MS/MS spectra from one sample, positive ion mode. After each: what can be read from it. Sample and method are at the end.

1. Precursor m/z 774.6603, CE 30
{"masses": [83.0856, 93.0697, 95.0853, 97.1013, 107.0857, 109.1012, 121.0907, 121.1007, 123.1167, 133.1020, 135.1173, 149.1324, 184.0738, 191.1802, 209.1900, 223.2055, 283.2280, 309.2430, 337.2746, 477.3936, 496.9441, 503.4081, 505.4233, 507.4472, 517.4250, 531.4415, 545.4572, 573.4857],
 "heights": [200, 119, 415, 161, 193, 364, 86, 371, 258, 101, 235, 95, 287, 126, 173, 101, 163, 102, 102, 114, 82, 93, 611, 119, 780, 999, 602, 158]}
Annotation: Lipid: TG 45:4 (C48H84O6, [M+NH4]+). Eluted at 19.4 min.
Peak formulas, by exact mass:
83.0856 C6H11+
93.0697 C7H9+
95.0853 C7H11+
97.1013 C7H13+
107.0857 C8H11+
109.1012 C8H13+
121.1007 C9H13+
123.1167 C9H15+
135.1173 C10H15+
149.1324 C11H17+
209.1900 C14H25O+
223.2055 C15H27O+
477.3936 C30H53O4+
503.4081 C32H55O4+
505.4233 C32H57O4+
517.4250 C33H57O4+
531.4415 C34H59O4+
545.4572 C35H61O4+
573.4857 C37H65O4+

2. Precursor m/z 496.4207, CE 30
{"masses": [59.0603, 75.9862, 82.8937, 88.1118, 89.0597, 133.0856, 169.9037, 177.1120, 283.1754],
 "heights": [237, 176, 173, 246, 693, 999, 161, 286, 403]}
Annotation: Composition C26H58NO7+; not identified further. Estimated probability 0.92. Eluted at 19.4 min.
Peak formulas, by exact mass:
283.1754 C12H27O7+

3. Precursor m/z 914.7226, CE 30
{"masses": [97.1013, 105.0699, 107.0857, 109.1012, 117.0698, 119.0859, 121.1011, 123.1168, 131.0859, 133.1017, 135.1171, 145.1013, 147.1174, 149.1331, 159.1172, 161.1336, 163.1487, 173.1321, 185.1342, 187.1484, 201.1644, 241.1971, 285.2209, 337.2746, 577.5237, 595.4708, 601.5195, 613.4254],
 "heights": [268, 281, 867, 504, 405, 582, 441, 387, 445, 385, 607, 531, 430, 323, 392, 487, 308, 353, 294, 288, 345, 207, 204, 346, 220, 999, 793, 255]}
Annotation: Ion formula probably C59H96NO6+. Eluted at 19.5 min.
Peak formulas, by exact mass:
97.1013 C7H13+
105.0699 C8H9+
107.0857 C8H11+
109.1012 C8H13+
117.0698 C9H9+
119.0859 C9H11+
121.1011 C9H13+
123.1168 C9H15+
131.0859 C10H11+
133.1017 C10H13+
135.1171 C10H15+
145.1013 C11H13+
147.1174 C11H15+
149.1331 C11H17+
159.1172 C12H15+
163.1487 C12H19+
173.1321 C13H17+
187.1484 C14H19+
201.1644 C15H21+
285.2209 C20H29O+
595.4708 C39H63O4+
601.5195 C39H69O4+
613.4254 C41H57O4+

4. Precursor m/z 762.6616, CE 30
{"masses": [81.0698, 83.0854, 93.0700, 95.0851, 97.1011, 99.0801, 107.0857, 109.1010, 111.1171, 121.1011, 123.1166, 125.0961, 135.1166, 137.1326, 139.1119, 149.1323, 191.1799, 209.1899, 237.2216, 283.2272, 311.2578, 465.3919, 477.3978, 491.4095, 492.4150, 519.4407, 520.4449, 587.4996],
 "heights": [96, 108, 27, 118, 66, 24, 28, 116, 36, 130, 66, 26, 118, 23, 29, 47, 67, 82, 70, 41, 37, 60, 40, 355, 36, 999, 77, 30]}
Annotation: [M+NH4]+ of TG 44:3, C47H84O6 (rule-based lipid annotation). Eluted at 19.5 min.
Peak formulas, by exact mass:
81.0698 C6H9+
83.0854 C6H11+
95.0851 C7H11+
97.1011 C7H13+
109.1010 C8H13+
121.1011 C9H13+
123.1166 C9H15+
135.1166 C10H15+
149.1323 C11H17+
191.1799 C14H23+
209.1899 C14H25O+
237.2216 C16H29O+
283.2272 C17H31O3+
465.3919 C29H53O4+
491.4095 C31H55O4+
519.4407 C33H59O4+

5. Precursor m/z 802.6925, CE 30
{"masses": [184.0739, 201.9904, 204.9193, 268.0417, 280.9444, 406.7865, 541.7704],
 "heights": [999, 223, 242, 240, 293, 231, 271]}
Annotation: Unknown. Eluted at 19.4 min.

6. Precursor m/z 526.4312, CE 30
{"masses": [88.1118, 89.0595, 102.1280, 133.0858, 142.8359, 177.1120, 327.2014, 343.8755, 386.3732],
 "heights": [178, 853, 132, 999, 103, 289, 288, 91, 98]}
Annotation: Likely formula C27H56O8 ([M+NH4]+, ion C27H60NO8+). Class: Organooxygen compounds. Estimated probability 0.96. Eluted at 19.5 min.
Peak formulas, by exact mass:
327.2014 C14H31O8+
Possible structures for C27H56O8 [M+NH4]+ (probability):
CCCCCCCCCCCCCOCCOCCOCCOCCOCCOCCOCCO, p=0.19
CCCCCCCCCCCC(C)OCCOCCOCCOCCOCCOCCOCCO (in silico), p=0.10
other, p=0.71

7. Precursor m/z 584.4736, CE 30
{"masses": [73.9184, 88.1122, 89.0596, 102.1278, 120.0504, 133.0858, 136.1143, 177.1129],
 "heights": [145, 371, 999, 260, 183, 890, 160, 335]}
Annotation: Composition C30H66NO9+; not identified further. Class: Organooxygen compounds. Estimated probability 0.97. Eluted at 19.5 min.
Peak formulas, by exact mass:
89.0596 C4H9O2+
133.0858 C6H13O3+

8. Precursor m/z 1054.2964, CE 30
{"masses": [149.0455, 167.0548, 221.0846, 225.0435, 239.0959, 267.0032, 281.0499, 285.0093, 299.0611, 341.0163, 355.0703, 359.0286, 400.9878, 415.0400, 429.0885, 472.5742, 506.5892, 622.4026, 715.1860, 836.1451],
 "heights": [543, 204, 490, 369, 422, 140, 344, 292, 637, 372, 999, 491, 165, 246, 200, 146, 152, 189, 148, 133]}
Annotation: Unassigned. Eluted at 19.4 min.

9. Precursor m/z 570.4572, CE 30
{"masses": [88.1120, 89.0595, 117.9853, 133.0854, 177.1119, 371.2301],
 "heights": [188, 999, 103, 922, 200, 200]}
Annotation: Likely formula C29H60O9 ([M+NH4]+, ion C29H64NO9+). Class: Organooxygen compounds. Estimated probability 0.94. Eluted at 19.5 min.
Peak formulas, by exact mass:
89.0595 C4H9O2+
133.0854 C6H13O3+
177.1119 C8H17O4+
Possible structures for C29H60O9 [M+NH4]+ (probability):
CCCCCCCCCCCC(C)OCCOCCOCCOCCOCCOCCOCCOCCO, p=0.26
CCCCCCCCCCCCCOCCOCCOCCOCCOCCOCCOCCOCCO, p=0.14
CCCCCCCCCCC(CC)OCCOCCOCCOCCOCCOCCOCCOCCO (in silico), p=0.04
CCCCCCC(CCCCCC)OCCOCCOCCOCCOCCOCCOCCOCCO (in silico), p=0.03
other, p=0.53

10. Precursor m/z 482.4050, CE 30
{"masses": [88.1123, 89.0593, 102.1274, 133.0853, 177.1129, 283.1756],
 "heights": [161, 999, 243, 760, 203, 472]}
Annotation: Composition C25H56NO7+; not identified further. Class: Organooxygen compounds. Estimated probability 0.98. Eluted at 19.4 min.
Peak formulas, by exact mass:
283.1756 C12H27O7+

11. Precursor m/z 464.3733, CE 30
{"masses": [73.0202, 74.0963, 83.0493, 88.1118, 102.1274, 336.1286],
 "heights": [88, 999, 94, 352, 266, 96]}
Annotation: Composition C28H50NO4+; not identified further. Estimated probability 0.98. Eluted at 19.4 min.
Peak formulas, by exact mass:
74.0963 C4H12N+
83.0493 C5H7O+
88.1118 C5H14N+
102.1274 C6H16N+

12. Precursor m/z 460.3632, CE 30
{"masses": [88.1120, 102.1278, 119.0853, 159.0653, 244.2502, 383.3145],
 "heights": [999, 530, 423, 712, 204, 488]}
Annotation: Composition C25H50NO6+; not identified further. Estimated probability 0.96. Eluted at 19.5 min.
Peak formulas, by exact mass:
119.0853 C9H11+
159.0653 C7H11O4+
383.3145 C23H43O4+ (C2H7NO2 lost)

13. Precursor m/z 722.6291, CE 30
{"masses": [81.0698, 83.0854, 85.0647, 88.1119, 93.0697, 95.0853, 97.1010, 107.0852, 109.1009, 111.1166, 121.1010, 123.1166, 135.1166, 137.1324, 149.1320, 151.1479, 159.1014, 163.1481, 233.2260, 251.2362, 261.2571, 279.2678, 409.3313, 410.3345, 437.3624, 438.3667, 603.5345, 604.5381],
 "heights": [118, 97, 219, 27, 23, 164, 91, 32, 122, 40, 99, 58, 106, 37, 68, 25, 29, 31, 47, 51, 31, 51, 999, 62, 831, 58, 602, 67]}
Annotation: Ion formula probably C44H84NO6+. Eluted at 19.4 min.
Peak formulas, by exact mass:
81.0698 C6H9+
83.0854 C6H11+
85.0647 C5H9O+
95.0853 C7H11+
97.1010 C7H13+
109.1009 C8H13+
121.1010 C9H13+
123.1166 C9H15+
135.1166 C10H15+
149.1320 C11H17+
233.2260 C17H29+
251.2362 C17H31O+
279.2678 C19H35O+
409.3313 C25H45O4+
437.3624 C27H49O4+
603.5345 C39H71O4+

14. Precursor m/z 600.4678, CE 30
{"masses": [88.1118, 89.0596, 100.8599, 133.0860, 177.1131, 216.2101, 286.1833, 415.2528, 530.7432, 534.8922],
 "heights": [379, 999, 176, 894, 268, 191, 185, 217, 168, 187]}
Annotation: Composition C30H66NO10+; not identified further. Class: Organooxygen compounds. Estimated probability 1.00. Eluted at 19.5 min.
Peak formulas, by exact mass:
89.0596 C4H9O2+
133.0860 C6H13O3+
415.2528 C18H39O10+

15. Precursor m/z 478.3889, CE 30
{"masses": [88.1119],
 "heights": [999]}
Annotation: Composition C29H52NO4+; not identified further. Class: Steroids and steroid derivatives. Estimated probability 0.92. Eluted at 19.5 min.
Peak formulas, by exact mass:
88.1119 C5H14N+

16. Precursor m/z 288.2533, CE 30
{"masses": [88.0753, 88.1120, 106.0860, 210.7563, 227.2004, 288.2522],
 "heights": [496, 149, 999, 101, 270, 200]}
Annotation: Lauryl diethanolamide, CCCCCCCCCCCC(=O)N(CCO)CCO or a close isomer (C16H33NO3, [M+H]+). Class: Fatty Acyls. Estimated probability 0.98. Eluted at 19.4 min.
Peak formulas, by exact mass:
88.0753 C4H10NO+
88.1120 C5H14N+
106.0860 C4H12NO2+
227.2004 C14H27O2+ (C2H7NO lost)
288.2522 C16H34NO3+ (precursor)
Possible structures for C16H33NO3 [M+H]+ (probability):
Lauryl diethanolamide, CCCCCCCCCCCC(=O)N(CCO)CCO, p=0.16
other, p=0.84

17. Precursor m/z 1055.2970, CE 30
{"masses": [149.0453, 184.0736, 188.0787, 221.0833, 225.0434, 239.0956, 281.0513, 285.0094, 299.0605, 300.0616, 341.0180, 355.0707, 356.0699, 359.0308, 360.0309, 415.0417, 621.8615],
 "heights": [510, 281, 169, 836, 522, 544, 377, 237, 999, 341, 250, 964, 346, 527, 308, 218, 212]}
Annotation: Unassigned. Eluted at 19.4 min.

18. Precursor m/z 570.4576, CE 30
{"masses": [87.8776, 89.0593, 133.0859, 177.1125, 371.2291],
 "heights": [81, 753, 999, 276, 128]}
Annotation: Likely formula C29H60O9 ([M+NH4]+, ion C29H64NO9+). Class: Organooxygen compounds. Estimated probability 0.95. Eluted at 19.4 min.
Peak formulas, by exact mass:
89.0593 C4H9O2+
133.0859 C6H13O3+
177.1125 C8H17O4+
Possible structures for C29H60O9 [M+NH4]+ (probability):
CCCCCCCCCCCC(C)OCCOCCOCCOCCOCCOCCOCCOCCO, p=0.26
CCCCCCCCCCCCCOCCOCCOCCOCCOCCOCCOCCOCCO, p=0.14
CCCCCCCCCCC(CC)OCCOCCOCCOCCOCCOCCOCCOCCO (in silico), p=0.04
CCCCCCC(CCCCCC)OCCOCCOCCOCCOCCOCCOCCOCCO (in silico), p=0.03
other, p=0.53

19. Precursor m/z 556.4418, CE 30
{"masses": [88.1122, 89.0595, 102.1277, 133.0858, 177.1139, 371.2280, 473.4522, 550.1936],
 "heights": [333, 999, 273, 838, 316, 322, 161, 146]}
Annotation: Composition C28H62NO9+; not identified further. Class: Organooxygen compounds. Estimated probability 1.00. Eluted at 19.5 min.
Peak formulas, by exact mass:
89.0595 C4H9O2+
133.0858 C6H13O3+
177.1139 C11H15NO+•
371.2280 C16H35O9+

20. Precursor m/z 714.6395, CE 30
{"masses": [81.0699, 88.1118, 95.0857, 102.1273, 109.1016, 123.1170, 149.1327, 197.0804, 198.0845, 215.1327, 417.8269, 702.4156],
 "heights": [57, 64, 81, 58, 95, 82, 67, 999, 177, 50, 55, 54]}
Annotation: Ion formula probably C46H84NO4+. Estimated probability 0.67. Eluted at 19.4 min.
Peak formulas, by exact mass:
81.0699 C6H9+
95.0857 C7H11+
109.1016 C8H13+
123.1170 C9H15+
149.1327 C11H17+
197.0804 C10H13O4+

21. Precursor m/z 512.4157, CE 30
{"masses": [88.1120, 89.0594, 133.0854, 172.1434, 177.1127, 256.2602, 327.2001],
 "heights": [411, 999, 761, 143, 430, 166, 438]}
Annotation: Composition C26H58NO8+; not identified further. Class: Organooxygen compounds. Estimated probability 0.99. Eluted at 19.4 min.
Peak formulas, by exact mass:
89.0594 C4H9O2+
133.0854 C6H13O3+
177.1127 C8H17O4+
327.2001 C14H31O8+

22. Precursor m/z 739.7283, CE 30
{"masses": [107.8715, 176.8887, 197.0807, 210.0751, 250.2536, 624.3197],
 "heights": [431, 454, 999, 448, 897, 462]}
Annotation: Not annotated. Eluted at 19.4 min.

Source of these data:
Species: Caenorhabditis elegans
Acquired on: Thermo Orbitrap ID-X Tribrid
Genotype: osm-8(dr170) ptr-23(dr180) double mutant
Method: positive mode lipidomics, C18
Time: day 1 adult
Material: whole worms (day 1 adults)
Medium: NGM plates with OP50, 51 mM NaCl
Run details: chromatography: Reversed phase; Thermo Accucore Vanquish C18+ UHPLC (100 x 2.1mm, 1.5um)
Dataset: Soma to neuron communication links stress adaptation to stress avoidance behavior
